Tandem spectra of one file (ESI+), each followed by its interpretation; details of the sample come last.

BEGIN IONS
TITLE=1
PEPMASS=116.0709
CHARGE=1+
70.0658 100 C4H8N+ loss of CH2O2
74.0243 24 C2H4NO2+ loss of C3H6
116.0708 21 precursor
END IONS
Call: Ion formula C5H10NO2+; adduct and structure open. Possibly formed in the source. RT 15 s.

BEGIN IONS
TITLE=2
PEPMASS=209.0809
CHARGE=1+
103.0544 4 C8H7+
123.0442 17 C7H7O2+ loss of C4H6O2
131.0493 38 C9H7O+ loss of C2H6O3
145.0657 4 C10H9O+ loss of CH2O2 + H2O
147.0441 9 C9H7O2+ loss of C2H6O2
149.0598 100 C9H9O2+ loss of C2H4O2
150.0628 4
186.9653 4
191.0704 5 C11H11O3+ loss of H2O
203.9384 4
END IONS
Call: Ion formula C11H13O4+; adduct and structure open. RT 138 s.

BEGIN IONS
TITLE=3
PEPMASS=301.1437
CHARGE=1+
86.0971 7
112.0761 18
123.0444 9 C7H7O2+
140.0709 13
145.0645 9 C10H9O+
147.0806 15 C10H11O+
149.0597 100 C9H9O2+
173.0962 35 C12H13O+
191.1065 23 C12H15O2+
255.1012 13 C16H15O3+ loss of C2H6O
END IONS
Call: Ion formula C18H21O4+; adduct and structure open. RT 155 s.

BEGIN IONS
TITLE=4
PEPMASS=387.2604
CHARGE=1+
84.0816 4
86.0970 100 C5H12N+
89.0605 4
157.1335 28 C8H17N2O+
185.1283 27 C9H17N2O2+
203.1393 25 C9H19N2O3+
274.1761 3
278.9998 3
END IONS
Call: C18H35N4O5+; most likely C18H34N4O5 as [M+H]+. No structure assigned. Class: Polypeptides. RT 147 s.
Ranked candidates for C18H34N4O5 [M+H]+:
CCC(C)C(N)C(=O)NC(C)C(=O)NC(C)C(=O)NC(C(=O)O)C(C)CC 5%
CC(C)CC(N)C(=O)NC(C)C(=O)NC(C)C(=O)NC(CC(C)C)C(=O)O (in silico) 4%
CC(C)CC(NC(=O)C(C)NC(=O)C(CC(C)C)NC(=O)C(C)N)C(=O)O 4%
other 87%

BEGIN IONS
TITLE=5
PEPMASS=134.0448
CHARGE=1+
61.0114 5
70.0658 11
74.0243 100 C2H4NO2+ loss of C2H4O2
87.0268 8
88.0398 70 C3H6NO2+ loss of CH2O2
88.0762 4
116.0344 8 C4H6NO3+ loss of H2O
116.0707 4
134.0446 4 precursor
END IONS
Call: Neutral formula C4H7NO4 ([M+H]+); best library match Aspartic acid, SMILES NC(CC(=O)O)C(=O)O. RT 16 s.

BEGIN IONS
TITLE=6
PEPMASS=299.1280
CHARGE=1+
86.0972 10
110.0717 9
123.0442 99 C7H7O2+
125.0602 6 C7H9O2+
137.0598 17 C8H9O2+
149.0600 23 C9H9O2+
163.0755 11 C10H11O2+
175.0757 49 C11H11O2+
189.0915 8 C12H13O2+
299.1274 100 precursor
END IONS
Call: The ion is best explained as C18H19O4+. RT 148 s.

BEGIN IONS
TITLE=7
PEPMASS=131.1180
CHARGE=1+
56.9655 6
70.0658 7 C4H8N+ loss of C2H7NO
72.0450 5 C3H6NO+ loss of C3H9N
72.0814 18 C4H10N+ loss of C2H5NO
84.0450 91
84.0813 100 C5H10N+ loss of CH5NO
85.0482 17
85.0846 13
86.0969 5 C5H12N+ loss of CH3NO
114.0916 34 C6H12NO+ loss of NH3
END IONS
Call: C6H15N2O+; most likely C6H14N2O as [M+H]+. No structure assigned. RT 19 s.
Ranked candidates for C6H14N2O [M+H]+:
N-acetylputrescine, CC(=O)NCCCCN 38%
NCCCCNCC=O (in silico) 6%
other 56%

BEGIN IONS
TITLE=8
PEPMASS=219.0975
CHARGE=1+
72.0815 45 C4H10N+
74.0607 71 C3H8NO+
84.0450 35 C4H6NO+
84.0814 72 C5H10N+
129.1023 30 C6H13N2O+ loss of C2H2O4
130.0501 40 C5H8NO3+ loss of C3H7NO2
130.0865 39 C6H12NO2+ loss of C2H3NO3
147.1129 32 C6H15N2O2+ loss of C2O3
148.0605 100 C5H10NO4+ loss of C3H5NO
165.0071 34
END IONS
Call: C8H15N2O5+; most likely C8H14N2O5 as [M+H]+. No structure assigned. RT 21 s.

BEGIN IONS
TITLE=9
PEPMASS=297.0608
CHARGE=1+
123.0444 21 C7H7O2+
137.0596 9 C8H9O2+
149.0595 10 C9H9O2+
162.0312 8
190.0262 26 C10H6O4+•
207.0298 9 C10H7O5+ loss of C3H6O3
208.0364 61 C10H8O5+•
209.0443 93 C10H9O5+ loss of C3H4O3
250.2477 7
297.0601 100 precursor
END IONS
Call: Tentative composition C13H13O8+. RT 154 s.
Ranked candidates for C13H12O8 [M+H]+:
5,8-dihydroxy-3,6,7-trimethoxynaphthalene-1,2,4-trione, COc1c(O)c2c(c(O)c1OC)C(=O)C(OC)C(=O)C2=O 11%
4,5,8-trihydroxy-3,6,7-trimethoxynaphthalene-1,2-dione, COC1=C(O)c2c(O)c(OC)c(OC)c(O)c2C(=O)C1=O 8%
other 81%

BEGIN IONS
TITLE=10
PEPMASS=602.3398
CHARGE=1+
69.0706 4 C5H9+
86.0970 100 C5H12N+
132.1019 24 C6H14NO2+
199.1804 49 C11H23N2O+
227.0664 6 C9H11N2O5+
227.1752 20 C12H23N2O2+
245.0768 5 C9H13N2O6+
247.1290 6 C10H19N2O5+
358.1616 8 C15H24N3O7+
376.1713 5 C15H26N3O8+
END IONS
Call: C27H48N5O10+; most likely C27H47N5O10 as [M+H]+. No structure assigned. RT 177 s.

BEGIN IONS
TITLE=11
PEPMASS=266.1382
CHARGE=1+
55.0551 10 C4H7+
83.0496 7 C5H7O+
84.0813 27 C5H10N+
86.0969 18 C5H12N+
101.0602 24 C5H9O2+
129.1021 15
150.0775 20
166.0863 49 C9H12NO2+
194.0494 8
266.1384 100 precursor
END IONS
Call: Ion formula C14H20NO4+; adduct and structure open. RT 32 s.

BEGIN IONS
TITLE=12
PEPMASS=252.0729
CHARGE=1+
56.9656 16
136.0619 56 C5H6N5+
152.0707 21
162.0775 56 C7H8N5+ loss of C2H2O4
188.0564 20 C8H6N5O+ loss of CH2O2 + H2O
192.0519 28 C7H6N5O2+ loss of C2H4O2
206.0672 18 C8H8N5O2+ loss of CH2O2
234.0620 15 C9H8N5O3+ loss of H2O
241.9971 17
252.0724 100 precursor
END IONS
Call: Ion formula C9H10N5O4+; adduct and structure open. RT 33 s.

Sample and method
Organism: Rattus norvegicus
Acquired on: Q Exactive
Sample metadata: strain: Sprague Dawley; method: C18 reverse phase, positive mode, Q Exactive; latitude and longitude as deposited: 42.06 N, 87.67 W; material: feces; extract: methanol-water methanol-water (1:1); time: time point 2; treatment: control diet
Data set: ONR Primary - Stool and Plasma
